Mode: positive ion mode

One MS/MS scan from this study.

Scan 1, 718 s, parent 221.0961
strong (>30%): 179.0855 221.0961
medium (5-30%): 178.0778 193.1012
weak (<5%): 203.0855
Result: Assigned ions: 203.0855 C16H11+, 193.1012 C15H13+, 179.0855 C14H11+. Level 2: 9-Acetylanthracene | C16H12O | [M+H]+ | CC(=O)c1c2ccccc2cc2ccccc12
